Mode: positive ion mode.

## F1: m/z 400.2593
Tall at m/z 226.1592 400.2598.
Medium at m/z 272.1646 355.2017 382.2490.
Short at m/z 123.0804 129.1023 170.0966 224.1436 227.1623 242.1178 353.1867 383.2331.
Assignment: The ion is C23H34N3O3+. Confidence 0.96. RT 5.1 min.
Fragment ions: 123.0804 C8H11O+; 170.0966 C12H12N+; 224.1436 C16H18N+ loss of C7H16N2O3; 226.1592 C16H20N+ loss of C7H14N2O3; 242.1178 C15H16NO2+ loss of C8H18N2O; 272.1646 C17H22NO2+ loss of C6H12N2O; 355.2017 C21H27N2O3+ loss of C2H7N; 382.2490 C23H32N3O2+ loss of H2O; 383.2331 C23H31N2O3+ loss of NH3; 400.2598 C23H34N3O3+ precursor

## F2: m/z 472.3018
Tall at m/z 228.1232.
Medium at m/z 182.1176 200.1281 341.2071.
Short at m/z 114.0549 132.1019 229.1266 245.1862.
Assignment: Ion C23H42N3O7+, likely [M+H]+ of C23H41N3O7; structure open. Class: Carboxylic acids and derivatives. Confidence 0.95. RT 5.1 min.
Fragment ions: 114.0549 C5H8NO2+; 132.1019 C6H14NO2+; 182.1176 C10H16NO2+; 200.1281 C10H18NO3+; 228.1232 C11H18NO4+; 245.1862 C12H25N2O3+; 341.2071 C17H29N2O5+ loss of C6H13NO2

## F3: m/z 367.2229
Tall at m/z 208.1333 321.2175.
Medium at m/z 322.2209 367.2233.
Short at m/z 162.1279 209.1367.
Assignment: Ion C19H31N2O5+, likely [M+H]+ of C19H30N2O5; structure open. Class: Carboxylic acids and derivatives. Confidence 0.86. RT 5.1 min.
Fragment ions: 162.1279 C11H16N+; 208.1333 C12H18NO2+ loss of C7H13NO3; 321.2175 C18H29N2O3+ loss of CH2O2; 367.2233 C19H31N2O5+ precursor

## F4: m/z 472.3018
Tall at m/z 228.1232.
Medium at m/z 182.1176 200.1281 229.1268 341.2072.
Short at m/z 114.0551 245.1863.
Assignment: Ion C23H42N3O7+, likely [M+H]+ of C23H41N3O7; structure open. Class: Carboxylic acids and derivatives. Confidence 0.95. RT 5.2 min.
Fragment ions: 114.0551 C5H8NO2+; 182.1176 C10H16NO2+; 200.1281 C10H18NO3+; 228.1232 C11H18NO4+; 245.1863 C12H25N2O3+; 341.2072 C17H29N2O5+ loss of C6H13NO2

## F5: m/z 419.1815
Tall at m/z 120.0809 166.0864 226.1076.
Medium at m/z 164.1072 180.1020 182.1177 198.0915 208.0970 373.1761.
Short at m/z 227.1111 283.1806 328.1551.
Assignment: Ion C21H27N2O7+, likely [M+H]+ of C21H26N2O7; structure open. Class: Carboxylic acids and derivatives. Confidence 0.86. RT 5.2 min.
Fragment ions: 164.1072 C10H14NO+; 166.0864 C9H12NO2+; 180.1020 C10H14NO2+; 182.1177 C10H16NO2+; 198.0915 C13H12NO+; 208.0970 C11H14NO3+; 226.1076 C11H16NO4+ loss of C10H11NO3; 283.1806 C18H23N2O+ loss of C3H4O6; 328.1551 C19H22NO4+ loss of C2H5NO3; 373.1761 C20H25N2O5+ loss of CH2O2

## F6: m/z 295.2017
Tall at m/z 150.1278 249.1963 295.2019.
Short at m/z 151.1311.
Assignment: The ion is C16H27N2O3+. Confidence 1.00. RT 5.5 min.
Fragment ions: 150.1278 C10H16N+ loss of C6H11NO3; 249.1963 C15H25N2O+ loss of CH2O2; 295.2019 C16H27N2O3+ precursor

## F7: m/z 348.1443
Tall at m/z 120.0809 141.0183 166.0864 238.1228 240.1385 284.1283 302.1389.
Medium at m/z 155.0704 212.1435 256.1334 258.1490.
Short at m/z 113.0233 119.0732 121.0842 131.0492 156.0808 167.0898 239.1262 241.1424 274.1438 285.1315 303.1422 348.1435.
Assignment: Ion C18H22NO6+, likely [M+H]+ of C18H21NO6; structure open. Class: Carboxylic acids and derivatives. Confidence 0.99. RT 5.7 min.
Fragment ions: 113.0233 C5H5O3+; 131.0492 C9H7O+; 141.0183 C6H5O4+; 155.0704 C8H11O3+ loss of C10H11NO3; 156.0808 C11H10N+ loss of C7H12O6; 166.0864 C9H12NO2+ loss of C9H10O4; 212.1435 C15H18N+ loss of C3H4O6; 238.1228 C16H16NO+ loss of C2H6O5; 240.1385 C16H18NO+ loss of C2H4O5; 256.1334 C16H18NO2+ loss of C2H4O4; 258.1490 C16H20NO2+ loss of C2H2O4; 274.1438 C16H20NO3+ loss of C2H2O3; 284.1283 C17H18NO3+ loss of CH2O2 + H2O; 302.1389 C17H20NO4+ loss of CH2O2; 348.1435 C18H22NO6+ precursor

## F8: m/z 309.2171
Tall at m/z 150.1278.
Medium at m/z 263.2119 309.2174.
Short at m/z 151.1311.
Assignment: The ion is C17H29N2O3+. Class: Carboxylic acids and derivatives. Confidence 0.98. RT 5.7 min.
Fragment ions: 150.1278 C10H16N+ loss of C7H13NO3; 263.2119 C16H27N2O+ loss of CH2O2; 309.2174 C17H29N2O3+ precursor

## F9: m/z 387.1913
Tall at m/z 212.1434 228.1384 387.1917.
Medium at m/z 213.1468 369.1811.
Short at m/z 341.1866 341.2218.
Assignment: Ion formula probably C21H27N2O5+. Confidence 0.79. RT 5.8 min.
Fragment ions: 212.1434 C15H18N+ loss of C6H9NO5; 228.1384 C15H18NO+ loss of C6H9NO4; 341.1866 C20H25N2O3+ loss of CH2O2; 369.1811 C21H25N2O4+ loss of H2O; 387.1917 C21H27N2O5+ precursor

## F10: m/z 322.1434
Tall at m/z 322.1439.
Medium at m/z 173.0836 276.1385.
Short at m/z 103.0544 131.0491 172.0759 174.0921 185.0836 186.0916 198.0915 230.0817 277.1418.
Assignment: Ion C20H20NO3+, likely [M+H]+ of C20H19NO3; structure open. Confidence 0.96. RT 5.9 min.
Fragment ions: 103.0544 C8H7+; 131.0491 C9H7O+ loss of C11H13NO2; 172.0759 C11H10NO+ loss of C9H10O2; 173.0836 C11H11NO+•; 174.0921 C11H12NO+ loss of C9H8O2; 186.0916 C12H12NO+ loss of C8H8O2; 198.0915 C13H12NO+ loss of C7H8O2; 230.0817 C13H12NO3+ loss of C7H8; 276.1385 C19H18NO+ loss of CH2O2; 322.1439 C20H20NO3+ precursor

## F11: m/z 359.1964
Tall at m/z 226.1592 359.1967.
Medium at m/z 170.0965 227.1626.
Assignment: Ion formula probably C20H27N2O4+. Confidence 0.75. RT 6.2 min.
Candidates for C20H26N2O4 [M+H]+, with the chance of each: 0.22 CCC1C(C)C(NC(=O)O)c2cc(C3=CCOCC3)ccc2N1C(C)=O; 0.78 none of these
Fragment ions: 170.0965 C12H12N+ loss of C8H15NO4; 226.1592 C16H20N+ loss of C4H7NO4; 359.1967 C20H27N2O4+ precursor

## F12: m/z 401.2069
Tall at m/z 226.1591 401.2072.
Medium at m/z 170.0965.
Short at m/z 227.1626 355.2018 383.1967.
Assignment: Ion formula probably C22H29N2O5+. Class: Carboxylic acids and derivatives. Confidence 0.69. RT 6.3 min.
Fragment ions: 170.0965 C12H12N+; 226.1591 C16H20N+ loss of C6H9NO5; 355.2018 C21H27N2O3+ loss of CH2O2; 383.1967 C22H27N2O4+ loss of H2O; 401.2072 C22H29N2O5+ precursor

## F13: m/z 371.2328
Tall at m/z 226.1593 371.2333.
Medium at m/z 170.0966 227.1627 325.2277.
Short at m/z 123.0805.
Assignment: Ion formula probably C22H31N2O3+. Confidence 0.80. RT 6.7 min.
Fragment ions: 123.0805 C8H11O+; 170.0966 C12H12N+; 226.1593 C16H20N+ loss of C6H11NO3; 325.2277 C21H29N2O+ loss of CH2O2; 371.2333 C22H31N2O3+ precursor

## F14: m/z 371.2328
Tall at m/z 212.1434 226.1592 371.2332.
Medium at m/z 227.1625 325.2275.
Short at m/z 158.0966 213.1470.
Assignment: Ion formula probably C22H31N2O3+. Confidence 0.80. RT 7.1 min.
Fragment ions: 158.0966 C11H12N+; 212.1434 C15H18N+ loss of C7H13NO3; 226.1592 C16H20N+ loss of C6H11NO3; 325.2275 C21H29N2O+ loss of CH2O2; 371.2332 C22H31N2O3+ precursor

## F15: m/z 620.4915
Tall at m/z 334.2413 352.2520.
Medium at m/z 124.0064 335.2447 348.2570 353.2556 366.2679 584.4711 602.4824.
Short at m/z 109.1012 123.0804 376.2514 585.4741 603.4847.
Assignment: Ion C34H70NO6S+, likely [M+H]+ of C34H69NO6S; structure open. Class: Fatty Acyls. Confidence 0.95. RT 7.7 min.
Candidates for C34H69NO6S [M+H]+, with the chance of each: 0.41 Sulfobacin A, CC(C)CCCCCCCCCCCC(O)CC(=O)NC(CS(=O)(=O)O)C(O)CCCCCCCCCCCC(C)C; 0.08 CCCCCCCCCCCCCCCC(O)C(=O)NC(CS(=O)(=O)O)C(O)CCCCCCCCCCCCCC; 0.51 none of these
Fragment ions: 109.1012 C8H13+; 123.0804 C8H11O+; 124.0064 C2H6NO3S+; 334.2413 C17H36NO3S+; 348.2570 C18H38NO3S+; 352.2520 C17H38NO4S+; 366.2679 C18H40NO4S+; 376.2514 C19H38NO4S+; 584.4711 C34H66NO4S+ loss of 2 H2O; 602.4824 C34H68NO5S+ loss of H2O

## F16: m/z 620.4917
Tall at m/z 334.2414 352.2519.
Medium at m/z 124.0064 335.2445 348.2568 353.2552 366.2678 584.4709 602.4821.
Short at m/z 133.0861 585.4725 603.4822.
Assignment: Ion C34H70NO6S+, likely [M+H]+ of C34H69NO6S; structure open. Class: Fatty Acyls. Confidence 0.94. RT 7.8 min.
Candidates for C34H69NO6S [M+H]+, with the chance of each: 0.40 Sulfobacin A, CC(C)CCCCCCCCCCCC(O)CC(=O)NC(CS(=O)(=O)O)C(O)CCCCCCCCCCCC(C)C; 0.08 CCCCCCCCCCCCCCCC(O)C(=O)NC(CS(=O)(=O)O)C(O)CCCCCCCCCCCCCC; 0.52 none of these
Fragment ions: 124.0064 C2H6NO3S+; 334.2414 C17H36NO3S+; 348.2568 C18H38NO3S+; 352.2519 C17H38NO4S+; 366.2678 C18H40NO4S+; 584.4709 C34H66NO4S+ loss of 2 H2O; 602.4821 C34H68NO5S+ loss of H2O

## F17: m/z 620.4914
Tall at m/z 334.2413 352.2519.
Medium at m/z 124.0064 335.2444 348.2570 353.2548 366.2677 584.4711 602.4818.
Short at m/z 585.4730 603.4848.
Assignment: Ion C34H70NO6S+, likely [M+H]+ of C34H69NO6S; structure open. Class: Fatty Acyls. Confidence 0.94. RT 7.9 min.
Candidates for C34H69NO6S [M+H]+, with the chance of each: 0.41 Sulfobacin A, CC(C)CCCCCCCCCCCC(O)CC(=O)NC(CS(=O)(=O)O)C(O)CCCCCCCCCCCC(C)C; 0.08 CCCCCCCCCCCCCCCC(O)C(=O)NC(CS(=O)(=O)O)C(O)CCCCCCCCCCCCCC; 0.51 none of these
Fragment ions: 124.0064 C2H6NO3S+; 334.2413 C17H36NO3S+; 348.2570 C18H38NO3S+; 352.2519 C17H38NO4S+; 366.2677 C18H40NO4S+; 584.4711 C34H66NO4S+ loss of 2 H2O; 602.4818 C34H68NO5S+ loss of H2O

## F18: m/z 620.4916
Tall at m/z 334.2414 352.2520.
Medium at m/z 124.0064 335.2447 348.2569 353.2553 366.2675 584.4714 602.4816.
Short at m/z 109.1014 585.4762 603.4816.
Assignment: Ion C34H70NO6S+, likely [M+H]+ of C34H69NO6S; structure open. Class: Fatty Acyls. Confidence 0.94. RT 8.0 min.
Candidates for C34H69NO6S [M+H]+, with the chance of each: 0.41 Sulfobacin A, CC(C)CCCCCCCCCCCC(O)CC(=O)NC(CS(=O)(=O)O)C(O)CCCCCCCCCCCC(C)C; 0.08 CCCCCCCCCCCCCCCC(O)C(=O)NC(CS(=O)(=O)O)C(O)CCCCCCCCCCCCCC; 0.51 none of these
Fragment ions: 109.1014 C8H13+; 124.0064 C2H6NO3S+; 334.2414 C17H36NO3S+; 348.2569 C18H38NO3S+; 352.2520 C17H38NO4S+; 366.2675 C18H40NO4S+; 584.4714 C34H66NO4S+ loss of 2 H2O; 602.4816 C34H68NO5S+ loss of H2O

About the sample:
Sample origin: Bacillus sp. YR335
Instrument: Q Exactive
Medium: R2A
Method: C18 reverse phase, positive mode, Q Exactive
Material: culture supernatant
Strain: Bacillus sp. YR335
Extract: methanol-water (1:1)
Project: Populus trees 153 microbial isolates
